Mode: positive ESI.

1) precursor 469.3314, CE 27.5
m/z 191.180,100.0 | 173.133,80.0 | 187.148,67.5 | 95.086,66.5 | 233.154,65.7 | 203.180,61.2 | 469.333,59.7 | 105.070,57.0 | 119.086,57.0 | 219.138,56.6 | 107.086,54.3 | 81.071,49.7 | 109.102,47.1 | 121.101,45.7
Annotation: Ion formula C30H45O4+; adduct and structure open. Class: Prenol lipids. Confidence 1.00.
Assigned peaks: 81.071 C6H9+; 95.086 C7H11+; 105.070 C8H9+; 107.086 C8H11+; 109.102 C8H13+; 119.086 C9H11+; 121.101 C9H13+; 173.133 C13H17+; 187.148 C14H19+; 191.180 C14H23+; 203.180 C15H23+; 219.138 C14H19O2+; 233.154 C15H21O2+; 469.333 C30H45O4+ precursor

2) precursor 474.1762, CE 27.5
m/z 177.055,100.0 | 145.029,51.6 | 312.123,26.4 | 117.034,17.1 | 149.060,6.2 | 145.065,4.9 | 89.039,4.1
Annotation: Ion formula probably C24H28NO9+. Confidence 0.88.
Assigned peaks: 89.039 C7H5+; 117.034 C8H5O+; 145.029 C9H5O2+; 145.065 C10H9O+; 149.060 C9H9O2+; 177.055 C10H9O3+; 312.123 C18H18NO4+

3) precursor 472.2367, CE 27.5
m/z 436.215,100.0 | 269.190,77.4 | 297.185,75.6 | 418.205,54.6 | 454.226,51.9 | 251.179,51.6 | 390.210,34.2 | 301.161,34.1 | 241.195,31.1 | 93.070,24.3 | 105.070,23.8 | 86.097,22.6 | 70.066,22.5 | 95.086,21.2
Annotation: Ion formula probably C23H38NO7S+. Confidence 0.80.
Assigned peaks: 70.066 C4H8N+; 86.097 C5H12N+; 93.070 C7H9+; 95.086 C7H11+; 105.070 C8H9+; 241.195 C18H25+; 251.179 C19H23+; 269.190 C19H25O+; 297.185 C20H25O2+; 390.210 C22H32NO3S+ loss of CH6O4; 418.205 C23H32NO4S+ loss of 3 H2O; 436.215 C23H34NO5S+ loss of 2 H2O; 454.226 C23H36NO6S+ loss of H2O

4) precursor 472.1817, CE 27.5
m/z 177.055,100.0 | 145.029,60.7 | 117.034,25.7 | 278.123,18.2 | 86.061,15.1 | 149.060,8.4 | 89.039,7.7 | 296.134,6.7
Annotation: Ion formula C21H30NO11+; adduct and structure open. Confidence 0.99.
Assigned peaks: 86.061 C4H8NO+; 89.039 C7H5+; 117.034 C8H5O+; 145.029 C9H5O2+; 149.060 C9H9O2+; 177.055 C10H9O3+; 278.123 C11H20NO7+; 296.134 C11H22NO8+

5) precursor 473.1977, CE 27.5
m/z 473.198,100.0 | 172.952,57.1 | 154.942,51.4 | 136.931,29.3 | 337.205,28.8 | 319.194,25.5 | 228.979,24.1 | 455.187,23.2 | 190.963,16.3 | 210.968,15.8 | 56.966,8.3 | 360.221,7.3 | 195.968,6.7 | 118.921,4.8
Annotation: No confident match or formula.

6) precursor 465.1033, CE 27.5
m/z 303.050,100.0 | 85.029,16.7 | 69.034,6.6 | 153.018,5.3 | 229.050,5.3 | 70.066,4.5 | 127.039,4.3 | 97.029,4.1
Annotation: [M+H]+, C21H20O12, O=c1c(OC2OC(CO)C(O)C(O)C2O)c(-c2ccc(O)c(O)c2)oc2cc(O)cc(O)c12, Hyperoside [level 2] The isomer Isoquercitroside (O=c1c(OC2OC(C(O)CO)C(O)C2O)c(-c2ccc(O)c(O)c2)oc2cc(O)cc(O)c12) fits about as well. Belongs to Flavonoids.
Assigned peaks: 69.034 C4H5O+; 85.029 C4H5O2+; 97.029 C5H5O2+; 127.039 C6H7O3+; 153.018 C7H5O4+; 229.050 C13H9O4+; 303.050 C15H11O7+

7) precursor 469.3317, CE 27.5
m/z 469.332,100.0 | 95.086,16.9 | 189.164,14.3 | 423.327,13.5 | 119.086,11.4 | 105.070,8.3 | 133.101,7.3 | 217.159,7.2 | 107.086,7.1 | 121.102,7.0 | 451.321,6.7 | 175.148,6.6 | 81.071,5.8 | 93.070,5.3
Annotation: Ion formula C30H45O4+; adduct and structure open. Class: Prenol lipids. Confidence 1.00.
Assigned peaks: 81.071 C6H9+; 93.070 C7H9+; 95.086 C7H11+; 105.070 C8H9+; 107.086 C8H11+; 119.086 C9H11+; 121.102 C9H13+; 133.101 C10H13+; 175.148 C13H19+; 189.164 C14H21+; 217.159 C15H21O+; 423.327 C29H43O2+ loss of CH2O2; 451.321 C30H43O3+ loss of H2O; 469.332 C30H45O4+ precursor

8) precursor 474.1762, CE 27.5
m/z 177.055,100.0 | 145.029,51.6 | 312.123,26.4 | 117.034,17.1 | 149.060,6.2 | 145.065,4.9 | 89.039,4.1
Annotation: Ion formula probably C24H28NO9+. Confidence 0.88.
Assigned peaks: 89.039 C7H5+; 117.034 C8H5O+; 145.029 C9H5O2+; 145.065 C10H9O+; 149.060 C9H9O2+; 177.055 C10H9O3+; 312.123 C18H18NO4+

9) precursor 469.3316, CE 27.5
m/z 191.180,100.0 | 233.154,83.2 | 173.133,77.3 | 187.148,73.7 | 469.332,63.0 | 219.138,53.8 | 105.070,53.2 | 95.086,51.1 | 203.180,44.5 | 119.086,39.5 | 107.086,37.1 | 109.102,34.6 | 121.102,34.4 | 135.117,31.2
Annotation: Level 3: related to the [M+H-H2O]+ ion of 3-O-acetyl-11-hydroxy-beta-boswellic acid, CC(=O)OC1CCC2(C)C(CCC3(C)C2C(O)C=C2C4C(C)C(C)CCC4(C)CCC23C)C1(C)C(=O)O, with -C2H4 (-28.0313 Da). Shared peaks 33, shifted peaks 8. That gives C30H45O4+. Treat the relationship as a lead only.
Assigned peaks: 95.086 C7H11+; 105.070 C8H9+; 107.086 C8H11+; 109.102 C8H13+; 119.086 C9H11+; 121.102 C9H13+; 135.117 C10H15+; 173.133 C13H17+; 187.148 C14H19+; 191.180 C14H23+; 203.180 C15H23+; 219.138 C14H19O2+; 233.154 C15H21O2+; 469.332 C30H45O4+ precursor

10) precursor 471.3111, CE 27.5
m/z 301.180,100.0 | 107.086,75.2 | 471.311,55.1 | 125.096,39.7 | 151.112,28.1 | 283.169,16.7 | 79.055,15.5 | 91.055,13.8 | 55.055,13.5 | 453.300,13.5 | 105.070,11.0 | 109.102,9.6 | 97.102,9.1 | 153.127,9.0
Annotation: Ion formula C29H43O5+; adduct and structure open. Class: Steroids and steroid derivatives. Confidence 0.99.
Assigned peaks: 55.055 C4H7+; 79.055 C6H7+; 91.055 C7H7+; 97.102 C7H13+; 105.070 C8H9+; 107.086 C8H11+; 109.102 C8H13+; 125.096 C8H13O+; 151.112 C10H15O+; 153.127 C10H17O+; 283.169 C19H23O2+; 301.180 C19H25O3+; 453.300 C29H41O4+ loss of H2O; 471.311 C29H43O5+ precursor

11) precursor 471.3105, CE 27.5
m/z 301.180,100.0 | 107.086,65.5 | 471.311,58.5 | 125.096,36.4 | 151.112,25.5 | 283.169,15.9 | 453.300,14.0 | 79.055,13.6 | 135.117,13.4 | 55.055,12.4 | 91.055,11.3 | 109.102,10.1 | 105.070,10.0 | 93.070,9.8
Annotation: Ion formula C29H43O5+; adduct and structure open. Class: Steroids and steroid derivatives. Confidence 0.99.
Assigned peaks: 55.055 C4H7+; 79.055 C6H7+; 91.055 C7H7+; 93.070 C7H9+; 105.070 C8H9+; 107.086 C8H11+; 109.102 C8H13+; 125.096 C8H13O+; 135.117 C10H15+; 151.112 C10H15O+; 283.169 C19H23O2+; 301.180 C19H25O3+; 453.300 C29H41O4+ loss of H2O; 471.311 C29H43O5+ precursor

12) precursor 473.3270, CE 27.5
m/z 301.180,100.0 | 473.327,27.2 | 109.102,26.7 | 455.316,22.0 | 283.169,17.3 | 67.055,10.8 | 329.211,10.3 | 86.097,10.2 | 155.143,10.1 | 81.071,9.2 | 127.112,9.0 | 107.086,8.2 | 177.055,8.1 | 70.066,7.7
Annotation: The ion is best explained as C29H45O5+.
Assigned peaks: 67.055 C5H7+; 81.071 C6H9+; 107.086 C8H11+; 109.102 C8H13+; 127.112 C8H15O+; 155.143 C10H19O+; 177.055 C10H9O3+; 283.169 C19H23O2+; 301.180 C19H25O3+; 329.211 C21H29O3+; 455.316 C29H43O4+ loss of H2O; 473.327 C29H45O5+ precursor

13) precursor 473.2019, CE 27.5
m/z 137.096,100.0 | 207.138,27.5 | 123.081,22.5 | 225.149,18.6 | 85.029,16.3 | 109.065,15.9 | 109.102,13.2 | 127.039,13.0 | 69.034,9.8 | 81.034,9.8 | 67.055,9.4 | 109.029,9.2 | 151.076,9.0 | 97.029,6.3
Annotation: Ion formula C22H33O11+; adduct and structure open. Confidence 1.00.
Assigned peaks: 67.055 C5H7+; 69.034 C4H5O+; 81.034 C5H5O+; 85.029 C4H5O2+; 97.029 C5H5O2+; 109.029 C6H5O2+; 109.065 C7H9O+; 109.102 C8H13+; 123.081 C8H11O+; 127.039 C6H7O3+; 137.096 C9H13O+; 151.076 C9H11O2+; 207.138 C13H19O2+; 225.149 C13H21O3+

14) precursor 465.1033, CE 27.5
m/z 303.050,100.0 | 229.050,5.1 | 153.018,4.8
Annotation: Ion formula C21H21O12+; adduct and structure open. Class: Flavonoids. Confidence 1.00.
Assigned peaks: 153.018 C7H5O4+; 229.050 C13H9O4+; 303.050 C15H11O7+

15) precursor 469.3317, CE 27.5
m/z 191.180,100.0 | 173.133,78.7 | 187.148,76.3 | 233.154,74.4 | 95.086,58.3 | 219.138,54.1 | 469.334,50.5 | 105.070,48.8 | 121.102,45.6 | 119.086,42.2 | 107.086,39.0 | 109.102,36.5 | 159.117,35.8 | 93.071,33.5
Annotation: Level 3: related to the [M+H-H2O]+ ion of 3-O-acetyl-11-hydroxy-beta-boswellic acid, CC(=O)OC1CCC2(C)C(CCC3(C)C2C(O)C=C2C4C(C)C(C)CCC4(C)CCC23C)C1(C)C(=O)O, with -C2H4 (-28.0313 Da). (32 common, 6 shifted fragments) Ion formula C30H45O4+. The formula is firmer than the structure.
Assigned peaks: 93.071 C7H9+; 95.086 C7H11+; 105.070 C8H9+; 107.086 C8H11+; 109.102 C8H13+; 119.086 C9H11+; 121.102 C9H13+; 159.117 C12H15+; 173.133 C13H17+; 187.148 C14H19+; 191.180 C14H23+; 219.138 C14H19O2+; 233.154 C15H21O2+; 469.334 C30H45O4+ precursor

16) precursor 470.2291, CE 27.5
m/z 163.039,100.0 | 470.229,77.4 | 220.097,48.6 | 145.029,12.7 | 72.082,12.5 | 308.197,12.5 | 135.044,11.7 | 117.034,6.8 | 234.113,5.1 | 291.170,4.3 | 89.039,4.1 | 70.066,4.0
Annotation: [M+H]+ of C25H31N3O6. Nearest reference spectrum Di-caffeoyl-spermidine, O=C(C=Cc1ccc(O)c(O)c1)NCCCCNCCCNC(=O)C=Cc1ccc(O)c(O)c1; the fit is partial, so an isomer is as likely.
Assigned peaks: 163.039 C9H7O3+; 220.097 C12H14NO3+; 234.113 C13H16NO3+; 291.170 C16H23N2O3+; 308.197 C16H26N3O3+; 470.229 C25H32N3O6+ precursor

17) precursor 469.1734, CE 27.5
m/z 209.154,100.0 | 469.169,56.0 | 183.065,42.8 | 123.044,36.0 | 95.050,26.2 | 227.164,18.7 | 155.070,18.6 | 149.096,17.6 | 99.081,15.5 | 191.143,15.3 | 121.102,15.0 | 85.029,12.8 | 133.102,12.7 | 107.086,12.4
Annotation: No confident match or formula.

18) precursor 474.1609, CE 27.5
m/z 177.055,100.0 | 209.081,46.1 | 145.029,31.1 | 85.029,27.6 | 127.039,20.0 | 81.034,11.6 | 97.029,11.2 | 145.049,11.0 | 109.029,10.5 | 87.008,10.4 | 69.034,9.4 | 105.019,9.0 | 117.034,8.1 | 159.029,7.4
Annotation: C20H28NO12+; most likely C20H24O12 as [M+NH4]+. No structure assigned. Class: Organooxygen compounds. Confidence 1.00.
Ranked candidates for C20H24O12 [M+NH4]+: COC(=O)C=Cc1ccc(OC2OC(COC(=O)CC(=O)O)C(O)C(O)C2O)c(OC)c1 (in silico) (15%); something else (85%)
Assigned peaks: 69.034 C4H5O+; 81.034 C5H5O+; 85.029 C4H5O2+; 87.008 C3H3O3+; 97.029 C5H5O2+; 105.019 C3H5O4+; 109.029 C6H5O2+; 117.034 C8H5O+; 127.039 C6H7O3+; 145.029 C9H5O2+; 145.049 C6H9O4+; 159.029 C6H7O5+; 177.055 C10H9O3+; 209.081 C11H13O4+

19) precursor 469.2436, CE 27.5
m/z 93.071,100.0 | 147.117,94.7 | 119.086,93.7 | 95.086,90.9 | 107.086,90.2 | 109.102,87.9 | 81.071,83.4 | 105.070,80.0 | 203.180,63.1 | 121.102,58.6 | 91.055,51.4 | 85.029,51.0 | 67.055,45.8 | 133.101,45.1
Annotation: The ion is best explained as C24H37O9+.
Assigned peaks: 67.055 C5H7+; 81.071 C6H9+; 85.029 C4H5O2+; 91.055 C7H7+; 93.071 C7H9+; 95.086 C7H11+; 105.070 C8H9+; 107.086 C8H11+; 109.102 C8H13+; 119.086 C9H11+; 121.102 C9H13+; 133.101 C10H13+; 147.117 C11H15+; 203.180 C15H23+

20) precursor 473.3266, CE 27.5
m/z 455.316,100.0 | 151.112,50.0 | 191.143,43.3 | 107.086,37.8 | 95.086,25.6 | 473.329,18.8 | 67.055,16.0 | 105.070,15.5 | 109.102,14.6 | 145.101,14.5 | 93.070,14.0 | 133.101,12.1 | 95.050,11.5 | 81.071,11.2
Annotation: Ion formula C29H45O5+; adduct and structure open. Confidence 0.92.
Assigned peaks: 67.055 C5H7+; 81.071 C6H9+; 93.070 C7H9+; 95.050 C6H7O+; 95.086 C7H11+; 105.070 C8H9+; 107.086 C8H11+; 109.102 C8H13+; 133.101 C10H13+; 145.101 C11H13+; 151.112 C10H15O+; 191.143 C13H19O+; 455.316 C29H43O4+ loss of H2O; 473.329 C29H45O5+ precursor

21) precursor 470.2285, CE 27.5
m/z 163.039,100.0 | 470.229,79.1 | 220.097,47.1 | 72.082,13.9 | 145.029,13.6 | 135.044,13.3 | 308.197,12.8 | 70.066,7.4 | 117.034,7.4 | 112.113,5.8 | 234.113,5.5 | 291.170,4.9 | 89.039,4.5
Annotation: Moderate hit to Di-caffeoyl-spermidine, O=C(C=Cc1ccc(O)c(O)c1)NCCCCNCCCNC(=O)C=Cc1ccc(O)c(O)c1; C25H31N3O6 as [M+H]+. The formula is firmer than the structure.
Assigned peaks: 163.039 C9H7O3+; 220.097 C12H14NO3+; 234.113 C13H16NO3+; 291.170 C16H23N2O3+; 308.197 C16H26N3O3+; 470.229 C25H32N3O6+ precursor

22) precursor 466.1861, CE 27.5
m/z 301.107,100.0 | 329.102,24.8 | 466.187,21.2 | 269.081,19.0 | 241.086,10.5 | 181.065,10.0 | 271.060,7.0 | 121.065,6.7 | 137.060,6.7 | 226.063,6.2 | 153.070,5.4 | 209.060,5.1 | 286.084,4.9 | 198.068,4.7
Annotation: Ion formula C26H28NO7+; adduct and structure open. Class: Stilbenes. Confidence 0.99.
Assigned peaks: 121.065 C8H9O+; 137.060 C8H9O2+; 153.070 C12H9+; 181.065 C13H9O+; 209.060 C14H9O2+; 241.086 C15H13O3+; 269.081 C16H13O4+; 271.060 C15H11O5+; 301.107 C17H17O5+; 329.102 C18H17O6+; 466.187 C26H28NO7+ precursor

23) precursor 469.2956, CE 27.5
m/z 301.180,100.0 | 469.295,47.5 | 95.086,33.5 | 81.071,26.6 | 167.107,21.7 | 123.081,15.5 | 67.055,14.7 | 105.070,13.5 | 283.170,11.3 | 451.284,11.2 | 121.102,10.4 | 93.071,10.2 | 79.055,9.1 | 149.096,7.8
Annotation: Ion formula C29H41O5+; adduct and structure open. Class: Steroids and steroid derivatives. Confidence 0.99.
Assigned peaks: 67.055 C5H7+; 79.055 C6H7+; 81.071 C6H9+; 93.071 C7H9+; 95.086 C7H11+; 105.070 C8H9+; 121.102 C9H13+; 123.081 C8H11O+; 149.096 C10H13O+; 167.107 C10H15O2+; 283.170 C19H23O2+; 301.180 C19H25O3+; 451.284 C29H39O4+ loss of H2O; 469.295 C29H41O5+ precursor

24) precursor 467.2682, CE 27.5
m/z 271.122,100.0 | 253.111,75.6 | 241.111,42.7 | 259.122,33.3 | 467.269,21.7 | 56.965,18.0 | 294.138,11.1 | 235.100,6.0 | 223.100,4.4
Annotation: Unknown.

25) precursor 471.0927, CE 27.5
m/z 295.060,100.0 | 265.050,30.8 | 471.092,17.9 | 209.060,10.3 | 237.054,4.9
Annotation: Ion formula C23H19O11+; adduct and structure open. Confidence 0.96.
Assigned peaks: 209.060 C14H9O2+; 237.054 C15H9O3+; 265.050 C16H9O4+; 295.060 C17H11O5+; 471.092 C23H19O11+ precursor

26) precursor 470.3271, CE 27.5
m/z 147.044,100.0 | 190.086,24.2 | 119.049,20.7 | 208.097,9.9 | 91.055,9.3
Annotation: Ion formula probably C29H44NO4+. Confidence 0.72.
Assigned peaks: 91.055 C7H7+; 119.049 C8H7O+; 147.044 C9H7O2+; 190.086 C11H12NO2+; 208.097 C11H14NO3+

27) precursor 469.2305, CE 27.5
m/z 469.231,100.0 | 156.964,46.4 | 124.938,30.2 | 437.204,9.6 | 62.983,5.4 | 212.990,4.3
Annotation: Unknown.

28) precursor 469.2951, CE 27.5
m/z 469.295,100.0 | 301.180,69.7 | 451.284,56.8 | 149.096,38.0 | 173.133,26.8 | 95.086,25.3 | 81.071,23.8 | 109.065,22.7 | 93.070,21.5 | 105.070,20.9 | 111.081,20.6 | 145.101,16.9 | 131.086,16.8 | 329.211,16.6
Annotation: Ion formula C29H41O5+; adduct and structure open. Class: Steroids and steroid derivatives. Confidence 0.99.
Assigned peaks: 81.071 C6H9+; 93.070 C7H9+; 95.086 C7H11+; 105.070 C8H9+; 109.065 C7H9O+; 111.081 C7H11O+; 131.086 C10H11+; 145.101 C11H13+; 149.096 C10H13O+; 173.133 C13H17+; 301.180 C19H25O3+; 329.211 C21H29O3+; 451.284 C29H39O4+ loss of H2O; 469.295 C29H41O5+ precursor

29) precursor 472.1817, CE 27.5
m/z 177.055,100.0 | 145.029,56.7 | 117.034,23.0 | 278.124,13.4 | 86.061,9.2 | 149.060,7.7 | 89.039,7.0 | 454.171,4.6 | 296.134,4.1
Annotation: C21H30NO11+; most likely C21H29NO11 as [M+H]+. No structure assigned. Confidence 0.91.
Assigned peaks: 86.061 C4H8NO+; 89.039 C7H5+; 117.034 C8H5O+; 145.029 C9H5O2+; 149.060 C9H9O2+; 177.055 C10H9O3+; 278.124 C11H20NO7+; 296.134 C11H22NO8+; 454.171 C21H28NO10+ loss of H2O

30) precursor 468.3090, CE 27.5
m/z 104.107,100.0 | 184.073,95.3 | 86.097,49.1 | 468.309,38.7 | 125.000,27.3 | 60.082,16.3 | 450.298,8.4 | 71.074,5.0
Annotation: Level 3: LPC 14:0 | C22H46NO7P | [M+H]+. The spectrum gives chain length, not branching or attachment site.
Assigned peaks: 60.082 C3H10N+; 86.097 C5H12N+; 104.107 C5H14NO+; 125.000 C2H6O4P+; 184.073 C5H15NO4P+; 450.298 C22H45NO6P+ loss of H2O; 468.309 C22H47NO7P+ precursor

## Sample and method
Study organism: Bassia scoparia
Acquired on: Q Exactive
Dataset: Reference metabolome of Bassia scoparia, several tissues, redundant spectra removed
